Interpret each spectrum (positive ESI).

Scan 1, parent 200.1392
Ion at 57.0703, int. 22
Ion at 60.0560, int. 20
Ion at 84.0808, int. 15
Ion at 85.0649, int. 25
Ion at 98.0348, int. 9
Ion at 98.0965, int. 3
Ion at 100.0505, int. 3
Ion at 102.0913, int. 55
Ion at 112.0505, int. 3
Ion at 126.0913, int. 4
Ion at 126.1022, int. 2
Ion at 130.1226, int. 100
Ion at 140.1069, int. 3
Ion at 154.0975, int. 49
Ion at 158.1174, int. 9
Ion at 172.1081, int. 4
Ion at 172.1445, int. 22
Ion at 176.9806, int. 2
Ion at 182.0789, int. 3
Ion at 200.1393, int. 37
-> Ion C9H18N3O2+, likely [M+H]+ of C9H17N3O2; structure open. Confidence 0.97. Observed at 2.5 min.

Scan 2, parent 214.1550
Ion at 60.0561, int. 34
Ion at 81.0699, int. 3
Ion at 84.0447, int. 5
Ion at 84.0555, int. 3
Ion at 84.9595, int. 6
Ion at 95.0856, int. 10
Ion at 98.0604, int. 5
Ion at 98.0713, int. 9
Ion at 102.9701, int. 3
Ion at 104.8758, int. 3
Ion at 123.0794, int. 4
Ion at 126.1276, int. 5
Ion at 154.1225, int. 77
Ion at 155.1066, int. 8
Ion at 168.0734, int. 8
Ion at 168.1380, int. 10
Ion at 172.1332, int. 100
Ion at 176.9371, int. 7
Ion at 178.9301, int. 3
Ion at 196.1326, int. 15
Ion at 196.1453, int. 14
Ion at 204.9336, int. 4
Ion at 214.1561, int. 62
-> The ion is C10H20N3O2+. Confidence 1.00. Observed at 2.5 min.

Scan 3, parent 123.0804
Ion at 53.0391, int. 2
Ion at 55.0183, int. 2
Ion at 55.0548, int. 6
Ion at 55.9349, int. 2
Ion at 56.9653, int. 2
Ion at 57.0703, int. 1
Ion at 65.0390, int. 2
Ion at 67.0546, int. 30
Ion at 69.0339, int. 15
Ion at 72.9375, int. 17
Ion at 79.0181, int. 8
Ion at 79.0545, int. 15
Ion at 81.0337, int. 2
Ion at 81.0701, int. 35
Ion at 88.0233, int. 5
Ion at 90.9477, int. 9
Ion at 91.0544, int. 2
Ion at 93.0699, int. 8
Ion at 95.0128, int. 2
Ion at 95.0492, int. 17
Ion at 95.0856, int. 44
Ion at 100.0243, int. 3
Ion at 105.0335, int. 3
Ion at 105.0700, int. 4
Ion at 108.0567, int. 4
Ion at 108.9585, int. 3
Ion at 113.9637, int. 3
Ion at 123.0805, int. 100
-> The ion is C8H11O+. Confidence 1.00. Observed at 3.1 min.

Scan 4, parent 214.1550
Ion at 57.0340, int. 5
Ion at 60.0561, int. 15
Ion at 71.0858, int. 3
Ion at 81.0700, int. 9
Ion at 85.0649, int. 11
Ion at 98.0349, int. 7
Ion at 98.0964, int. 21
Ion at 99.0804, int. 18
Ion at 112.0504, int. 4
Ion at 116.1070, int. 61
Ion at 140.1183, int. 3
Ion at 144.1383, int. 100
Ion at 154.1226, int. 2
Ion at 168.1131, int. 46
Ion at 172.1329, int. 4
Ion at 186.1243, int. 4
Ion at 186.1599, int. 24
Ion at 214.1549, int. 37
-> Ion C10H20N3O2+, likely [M+H]+ of C10H19N3O2; structure open. Likely class: Carboxylic acids and derivatives. Confidence 0.98. Observed at 3.2 min.

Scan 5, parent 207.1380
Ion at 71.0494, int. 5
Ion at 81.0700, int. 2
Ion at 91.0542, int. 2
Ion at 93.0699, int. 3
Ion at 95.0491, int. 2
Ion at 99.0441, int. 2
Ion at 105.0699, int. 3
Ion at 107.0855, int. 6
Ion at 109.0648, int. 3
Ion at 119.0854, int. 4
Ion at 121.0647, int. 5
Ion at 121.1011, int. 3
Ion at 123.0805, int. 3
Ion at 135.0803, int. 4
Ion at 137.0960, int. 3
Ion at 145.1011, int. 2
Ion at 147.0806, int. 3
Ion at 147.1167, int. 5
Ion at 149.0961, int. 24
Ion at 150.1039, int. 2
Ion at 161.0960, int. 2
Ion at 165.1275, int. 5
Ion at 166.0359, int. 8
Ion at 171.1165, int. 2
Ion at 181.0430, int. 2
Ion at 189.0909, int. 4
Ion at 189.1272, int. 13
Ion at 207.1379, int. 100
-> The ion is C13H19O2+. Confidence 1.00. Observed at 3.2 min.

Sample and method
Source given for the study: environmental samples
Instrument: Q Exactive
This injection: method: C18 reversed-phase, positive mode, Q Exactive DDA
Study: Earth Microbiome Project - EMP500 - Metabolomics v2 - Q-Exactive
